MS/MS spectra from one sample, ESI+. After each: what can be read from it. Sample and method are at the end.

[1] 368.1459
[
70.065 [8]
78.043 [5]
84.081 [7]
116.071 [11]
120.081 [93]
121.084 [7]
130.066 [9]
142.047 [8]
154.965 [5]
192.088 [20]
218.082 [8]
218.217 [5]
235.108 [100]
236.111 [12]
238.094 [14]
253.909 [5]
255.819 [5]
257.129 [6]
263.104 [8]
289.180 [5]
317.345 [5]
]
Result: C16H22N3O7+; most likely C16H21N3O7 as [M+H]+. No structure assigned. Estimated probability 0.99. Elutes at 48 s.
Chance of each structure for C16H21N3O7 [M+H]+: Asp-Phe-Ser, NC(CC(=O)O)C(=O)NC(Cc1ccccc1)C(=O)NC(CO)C(=O)O 0.43; Phe-Asp-Ser, NC(Cc1ccccc1)C(=O)NC(CC(=O)O)C(=O)NC(CO)C(=O)O 0.05; not listed 0.52

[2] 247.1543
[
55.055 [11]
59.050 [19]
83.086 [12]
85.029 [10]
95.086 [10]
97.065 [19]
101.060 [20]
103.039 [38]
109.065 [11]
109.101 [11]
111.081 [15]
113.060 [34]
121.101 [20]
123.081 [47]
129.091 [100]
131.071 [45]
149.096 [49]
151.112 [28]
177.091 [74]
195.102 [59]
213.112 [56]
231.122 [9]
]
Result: C12H23O5+; most likely C12H22O5 as [M+H]+. No structure assigned. Estimated probability 0.77. Elutes at 139 s.
Chance of each structure for C12H22O5 [M+H]+: CC1CCCC2(O1)OC(CCO)CC(O)C2O 0.10; not listed 0.90

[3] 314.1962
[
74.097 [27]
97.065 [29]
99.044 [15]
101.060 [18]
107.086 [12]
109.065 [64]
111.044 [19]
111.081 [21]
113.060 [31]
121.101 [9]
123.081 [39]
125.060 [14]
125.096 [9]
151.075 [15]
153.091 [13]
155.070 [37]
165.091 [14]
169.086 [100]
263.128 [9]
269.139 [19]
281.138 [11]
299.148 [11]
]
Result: Composition C16H28NO5+; not identified further. Estimated probability 0.94. Elutes at 177 s.

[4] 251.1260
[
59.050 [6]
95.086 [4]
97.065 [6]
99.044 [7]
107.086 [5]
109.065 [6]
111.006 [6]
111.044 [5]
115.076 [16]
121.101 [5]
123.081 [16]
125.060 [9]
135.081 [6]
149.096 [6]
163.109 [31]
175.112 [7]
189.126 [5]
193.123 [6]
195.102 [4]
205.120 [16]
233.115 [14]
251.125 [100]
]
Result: Composition C12H20NaO4+; not identified further. Estimated probability 0.94. Elutes at 180 s.

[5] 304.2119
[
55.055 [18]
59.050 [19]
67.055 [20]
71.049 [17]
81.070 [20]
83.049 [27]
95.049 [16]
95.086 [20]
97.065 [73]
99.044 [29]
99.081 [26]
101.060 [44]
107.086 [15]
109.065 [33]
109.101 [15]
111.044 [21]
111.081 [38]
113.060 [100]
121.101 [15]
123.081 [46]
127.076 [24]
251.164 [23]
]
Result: Tentative composition C15H30NO5+. Estimated probability 0.88. Elutes at 214 s.

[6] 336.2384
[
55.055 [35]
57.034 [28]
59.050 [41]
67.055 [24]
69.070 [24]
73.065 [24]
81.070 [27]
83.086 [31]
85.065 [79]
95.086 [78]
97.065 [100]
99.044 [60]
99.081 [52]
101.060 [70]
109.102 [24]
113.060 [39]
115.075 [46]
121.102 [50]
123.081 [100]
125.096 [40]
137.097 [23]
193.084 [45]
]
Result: C16H34NO6+; most likely C16H30O6 as [M+NH4]+. No structure assigned. Estimated probability 0.92. Elutes at 217 s.

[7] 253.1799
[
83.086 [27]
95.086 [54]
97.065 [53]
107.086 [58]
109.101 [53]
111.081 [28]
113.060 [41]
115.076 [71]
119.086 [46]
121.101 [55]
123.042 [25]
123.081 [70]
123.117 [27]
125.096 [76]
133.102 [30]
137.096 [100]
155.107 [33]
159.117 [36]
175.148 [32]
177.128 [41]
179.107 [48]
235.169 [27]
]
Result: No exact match. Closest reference: Nootkatone, C=C(C)C1CCC2=CC(=O)CC(C)C2(C)C1 ([M+H]+ 219.1743), shifted by +34.0055 (+H2O2). That gives C15H24O3 ([M+H]+). The link is tentative. Elutes at 218 s.

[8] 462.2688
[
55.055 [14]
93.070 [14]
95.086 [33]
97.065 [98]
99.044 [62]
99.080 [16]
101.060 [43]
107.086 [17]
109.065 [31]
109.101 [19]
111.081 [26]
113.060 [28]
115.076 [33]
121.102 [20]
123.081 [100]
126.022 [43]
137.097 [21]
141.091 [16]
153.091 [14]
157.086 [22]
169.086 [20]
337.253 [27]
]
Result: Composition C26H40NO4S+; not identified further. Possibly formed in the source. Estimated probability 0.94. Elutes at 220 s.

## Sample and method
Sample origin: Mus musculus
Mass spectrometer: Q Exactive
Treatment: mono-colonized with Lachnospiraceae sp
Material: feces
Study: Mono-Colonized GF Reporter Mice
Keywords: Germ-free, Mouse
MassIVE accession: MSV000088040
